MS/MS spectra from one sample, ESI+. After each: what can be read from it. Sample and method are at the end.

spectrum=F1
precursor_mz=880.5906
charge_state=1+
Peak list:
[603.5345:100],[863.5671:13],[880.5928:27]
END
Fragments: 863.5671 C45H84O13P+, 603.5345 C39H71O4+. PI 36:2, C45H83O13P, [M+NH4]+; phosphatidylinositol by its class-specific fragments. Elutes at 6.0 min.

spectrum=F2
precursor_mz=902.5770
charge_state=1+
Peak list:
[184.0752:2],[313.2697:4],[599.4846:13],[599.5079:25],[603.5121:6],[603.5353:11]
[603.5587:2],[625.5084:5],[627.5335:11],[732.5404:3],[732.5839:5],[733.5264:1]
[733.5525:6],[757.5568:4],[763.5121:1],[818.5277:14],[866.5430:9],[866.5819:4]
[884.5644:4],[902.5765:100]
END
Composition C45H86NNaO13P+; not identified further. Another ion of the same compound would help confirm this. Elutes at 6.0 min.

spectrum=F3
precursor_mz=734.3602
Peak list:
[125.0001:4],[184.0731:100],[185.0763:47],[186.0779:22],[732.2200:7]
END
Not annotated. Elutes at 6.0 min.

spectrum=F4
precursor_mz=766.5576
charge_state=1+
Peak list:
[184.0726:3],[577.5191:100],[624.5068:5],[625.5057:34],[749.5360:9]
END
Fragments: 749.5360 C40H78O10P+, 625.5057 C37H69O7+, 577.5191 C37H69O4+. Fragments are those of a phosphatidylglycerol (or its isomer BMP). Mass fits PG 34:1, C40H77O10P, as [M+NH4]+. Elutes at 6.0 min.

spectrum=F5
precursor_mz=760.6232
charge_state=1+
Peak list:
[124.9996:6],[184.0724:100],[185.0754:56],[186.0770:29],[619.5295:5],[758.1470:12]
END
Fragments: 184.0724 C5H15NO4P+, 124.9996 C2H6O4P+. Level 3: PC O-35:1 | C43H86NO7P | [M+H]+. Elutes at 6.2 min.

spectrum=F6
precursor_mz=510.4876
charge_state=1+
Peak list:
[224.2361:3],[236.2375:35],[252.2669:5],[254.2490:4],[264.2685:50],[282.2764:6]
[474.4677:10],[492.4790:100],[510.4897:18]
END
Assigned ions: 492.4790 C32H62NO2+, 474.4677 C32H60NO+, 264.2685 C18H34N+, 254.2490 C16H32NO+, 252.2669 C17H34N+, 236.2375 C16H30N+. Level 3: Cer 32:1;O2 | C32H63NO3 | [M+H]+. Elutes at 6.2 min.

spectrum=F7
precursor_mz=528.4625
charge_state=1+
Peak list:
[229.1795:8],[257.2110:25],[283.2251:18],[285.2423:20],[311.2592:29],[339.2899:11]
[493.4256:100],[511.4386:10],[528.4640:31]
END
Assigned ions: 493.4256 C31H57O4+, 311.2592 C19H35O3+, 285.2423 C17H33O3+, 257.2110 C15H29O3+. Lipid: DG 28:1 (C31H58O5, [M+NH4]+). Sum composition; the individual chains are not resolved. Elutes at 6.2 min.

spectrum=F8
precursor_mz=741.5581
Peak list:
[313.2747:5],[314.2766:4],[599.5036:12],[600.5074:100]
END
Unknown. Elutes at 6.3 min.

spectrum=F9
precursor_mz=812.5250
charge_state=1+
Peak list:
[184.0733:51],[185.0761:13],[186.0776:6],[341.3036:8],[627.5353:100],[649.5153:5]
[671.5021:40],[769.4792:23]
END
Fragments: 769.4792 C45H70O8P+, 627.5353 C41H71O4+, 341.3036 C21H41O3+, 184.0733 C5H15NO4P+. Precursor ion composition C47H75NO8P+; no structure assigned. Elutes at 6.4 min.

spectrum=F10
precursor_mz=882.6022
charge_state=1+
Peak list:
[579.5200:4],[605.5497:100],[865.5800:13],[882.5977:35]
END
Main product ions: 865.5800 C45H86O13P+, 605.5497 C39H73O4+. [M+NH4]+ of PI 36:1, C45H85O13P (rule-based lipid annotation). Elutes at 6.4 min.

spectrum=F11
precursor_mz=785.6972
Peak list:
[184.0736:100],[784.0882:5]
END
No confident match or formula. Elutes at 6.8 min.

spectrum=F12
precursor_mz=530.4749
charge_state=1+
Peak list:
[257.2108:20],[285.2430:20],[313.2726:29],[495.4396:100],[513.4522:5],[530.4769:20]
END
Tentative composition C31H64NO5+. Elutes at 6.8 min.

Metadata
Species: Homo sapiens
Dose: 200 µM oleate for 24 h
Treatment: BSA-oleate
Medium: delipidated serum DMEM
Strain: HuH-7_Lok
Genotype: PNPLA3 I148M variant overexpression
Material: HuH-7_Lok liver cell line cells
Dataset: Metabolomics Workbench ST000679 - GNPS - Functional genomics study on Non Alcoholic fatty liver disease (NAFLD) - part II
